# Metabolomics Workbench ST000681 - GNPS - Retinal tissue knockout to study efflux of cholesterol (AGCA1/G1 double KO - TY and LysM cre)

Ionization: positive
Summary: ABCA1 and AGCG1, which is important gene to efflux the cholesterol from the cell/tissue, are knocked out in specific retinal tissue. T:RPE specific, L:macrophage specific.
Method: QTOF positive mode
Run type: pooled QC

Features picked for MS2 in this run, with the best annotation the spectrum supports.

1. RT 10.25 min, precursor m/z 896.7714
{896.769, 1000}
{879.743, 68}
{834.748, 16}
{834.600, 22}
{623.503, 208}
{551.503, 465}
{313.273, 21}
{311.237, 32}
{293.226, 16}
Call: triacylglycerol; TG 54:6; C57H98O6; [M+NH4]+.
Peaks:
896.769 precursor
879.743 C57H99O6+ (NH3 lost)
623.503 C41H67O4+
551.503 C35H67O4+
313.273 C19H37O3+
311.237 C22H31O+

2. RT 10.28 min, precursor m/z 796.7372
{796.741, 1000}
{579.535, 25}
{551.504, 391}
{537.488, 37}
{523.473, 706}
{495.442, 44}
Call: [M+NH4]+ of TG 46:0, C49H94O6 (rule-based lipid annotation).
Peaks:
796.741 precursor
551.504 C35H67O4+
537.488 C34H65O4+
523.473 C33H63O4+
495.442 C31H59O4+

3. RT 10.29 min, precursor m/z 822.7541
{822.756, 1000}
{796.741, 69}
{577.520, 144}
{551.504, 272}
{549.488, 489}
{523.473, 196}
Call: Lipid: TG 48:1 (C51H96O6, [M+NH4]+).
Peaks:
822.756 precursor
796.741 C49H98NO6+ (C2H2 lost)
577.520 C37H69O4+
551.504 C35H67O4+
549.488 C35H65O4+
523.473 C33H63O4+

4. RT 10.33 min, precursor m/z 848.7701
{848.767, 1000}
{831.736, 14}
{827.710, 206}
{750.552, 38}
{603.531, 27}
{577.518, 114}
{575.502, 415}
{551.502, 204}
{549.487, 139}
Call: [M+NH4]+ of TG 50:2, C53H98O6 (rule-based lipid annotation).
Peaks:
848.767 precursor
603.531 C39H71O4+
577.518 C37H69O4+
575.502 C37H67O4+
551.502 C35H67O4+
549.487 C35H65O4+

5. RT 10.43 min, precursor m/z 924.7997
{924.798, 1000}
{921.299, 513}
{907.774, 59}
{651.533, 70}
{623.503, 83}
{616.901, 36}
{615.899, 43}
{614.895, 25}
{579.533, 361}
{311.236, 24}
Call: triacylglycerol; TG 56:6; C59H102O6; [M+NH4]+.
Peaks:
924.798 precursor
907.774 C59H103O6+ (NH3 lost)
651.533 C43H71O4+
623.503 C41H67O4+
579.533 C37H71O4+
311.236 C22H31O+

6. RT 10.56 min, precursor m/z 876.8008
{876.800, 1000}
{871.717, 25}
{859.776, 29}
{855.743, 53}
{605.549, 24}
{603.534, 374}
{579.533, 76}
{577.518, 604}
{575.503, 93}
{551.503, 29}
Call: triacylglycerol; TG 52:2; C55H102O6; [M+NH4]+.
Peaks:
876.800 precursor
859.776 C55H103O6+ (NH3 lost)
603.534 C39H71O4+
579.533 C37H71O4+
577.518 C37H69O4+
575.503 C37H67O4+
551.503 C35H67O4+

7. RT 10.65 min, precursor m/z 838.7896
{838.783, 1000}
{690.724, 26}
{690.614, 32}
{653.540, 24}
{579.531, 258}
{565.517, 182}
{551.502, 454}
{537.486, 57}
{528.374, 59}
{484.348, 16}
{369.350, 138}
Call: Level 3: TG 49:0 | C52H100O6 | [M+NH4]+.
Peaks:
838.783 precursor
579.531 C37H71O4+
565.517 C36H69O4+
551.502 C35H67O4+
537.486 C34H65O4+
369.350 C27H45+

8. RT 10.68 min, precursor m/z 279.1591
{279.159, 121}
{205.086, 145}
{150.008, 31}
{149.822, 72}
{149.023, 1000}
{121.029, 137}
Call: C16H23O4+; most likely C16H22O4 as [M+H]+. No structure assigned. Confidence 0.96.
Peaks:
279.159 precursor
205.086 C12H13O3+ (C4H10O lost)
149.023 C8H5O3+
121.029 C7H5O2+
Possible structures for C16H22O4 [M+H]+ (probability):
Octyl hydrogen phthalate, CCCCCCCCOC(=O)c1ccccc1C(=O)O, p=47%
Dibutyl phthalate, CCCCOC(=O)c1ccccc1C(=O)OCCCC, p=17%
Diisobutyl phthalate, CC(C)COC(=O)c1ccccc1C(=O)OCC(C)C, p=3%
none of these, p=33%

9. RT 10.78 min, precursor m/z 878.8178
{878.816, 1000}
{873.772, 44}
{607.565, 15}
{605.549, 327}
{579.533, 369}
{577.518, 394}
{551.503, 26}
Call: triacylglycerol; TG 52:1; C55H104O6; [M+NH4]+.
Peaks:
878.816 precursor
605.549 C39H73O4+
579.533 C37H71O4+
577.518 C37H69O4+
551.503 C35H67O4+

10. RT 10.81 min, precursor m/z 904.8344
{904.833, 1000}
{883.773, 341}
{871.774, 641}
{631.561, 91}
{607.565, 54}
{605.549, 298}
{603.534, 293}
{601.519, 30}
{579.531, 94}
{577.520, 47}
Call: triacylglycerol; TG 54:2; C57H106O6; [M+NH4]+.
Peaks:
904.833 precursor
607.565 C39H75O4+
605.549 C39H73O4+
603.534 C39H71O4+
579.531 C37H71O4+
577.520 C37H69O4+

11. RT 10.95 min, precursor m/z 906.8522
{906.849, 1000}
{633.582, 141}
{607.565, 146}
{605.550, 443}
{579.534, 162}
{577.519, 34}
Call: Level 3: TG 54:1 | C57H108O6 | [M+NH4]+.
Peaks:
906.849 precursor
633.582 C41H77O4+
607.565 C39H75O4+
605.550 C39H73O4+
579.534 C37H71O4+
577.519 C37H69O4+

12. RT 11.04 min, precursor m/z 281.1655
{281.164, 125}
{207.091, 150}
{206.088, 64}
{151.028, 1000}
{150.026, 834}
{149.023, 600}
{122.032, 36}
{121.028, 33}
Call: No confident match or formula.

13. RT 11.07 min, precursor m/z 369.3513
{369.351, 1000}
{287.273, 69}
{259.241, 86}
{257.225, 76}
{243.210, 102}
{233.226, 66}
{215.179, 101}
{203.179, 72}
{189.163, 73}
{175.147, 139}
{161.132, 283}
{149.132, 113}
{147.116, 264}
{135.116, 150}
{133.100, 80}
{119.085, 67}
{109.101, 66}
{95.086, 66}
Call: Composition C27H45+; not identified further. Confidence 1.00.
Peaks:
369.351 precursor
287.273 C21H35+ (C6H10 lost)
259.241 C19H31+
257.225 C19H29+
243.210 C18H27+
233.226 C17H29+
215.179 C16H23+
203.179 C15H23+
189.163 C14H21+
175.147 C13H19+
161.132 C12H17+
149.132 C11H17+
147.116 C11H15+
135.116 C10H15+
133.100 C10H13+
119.085 C9H11+
109.101 C8H13+
95.086 C7H11+

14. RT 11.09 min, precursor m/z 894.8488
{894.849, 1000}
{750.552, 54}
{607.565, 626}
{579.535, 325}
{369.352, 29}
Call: Lipid: TG 53:0 (C56H108O6, [M+NH4]+).
Peaks:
894.849 precursor
607.565 C39H75O4+
579.535 C37H71O4+
369.352 C27H45+

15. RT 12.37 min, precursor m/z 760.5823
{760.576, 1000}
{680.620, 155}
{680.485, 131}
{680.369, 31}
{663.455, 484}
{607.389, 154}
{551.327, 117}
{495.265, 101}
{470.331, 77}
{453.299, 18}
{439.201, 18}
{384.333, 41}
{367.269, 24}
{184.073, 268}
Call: phosphatidylcholine; PC 34:1; C42H82NO8P; [M+H]+.
Peaks:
760.576 precursor
680.620 C42H82NO5+ (HPO3 lost)
184.073 C5H15NO4P+

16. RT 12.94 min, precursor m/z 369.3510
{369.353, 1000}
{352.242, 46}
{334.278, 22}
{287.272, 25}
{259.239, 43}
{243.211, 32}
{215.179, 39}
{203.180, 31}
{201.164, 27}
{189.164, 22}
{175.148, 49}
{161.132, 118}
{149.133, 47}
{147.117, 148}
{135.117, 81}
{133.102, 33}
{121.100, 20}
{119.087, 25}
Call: Composition C27H45+; not identified further. Confidence 1.00.
Peaks:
369.353 precursor
287.272 C21H35+ (C6H10 lost)
243.211 C18H27+
215.179 C16H23+
203.180 C15H23+
201.164 C15H21+
189.164 C14H21+
175.148 C13H19+
161.132 C12H17+
149.133 C11H17+
147.117 C11H15+
135.117 C10H15+
133.102 C10H13+
121.100 C9H13+
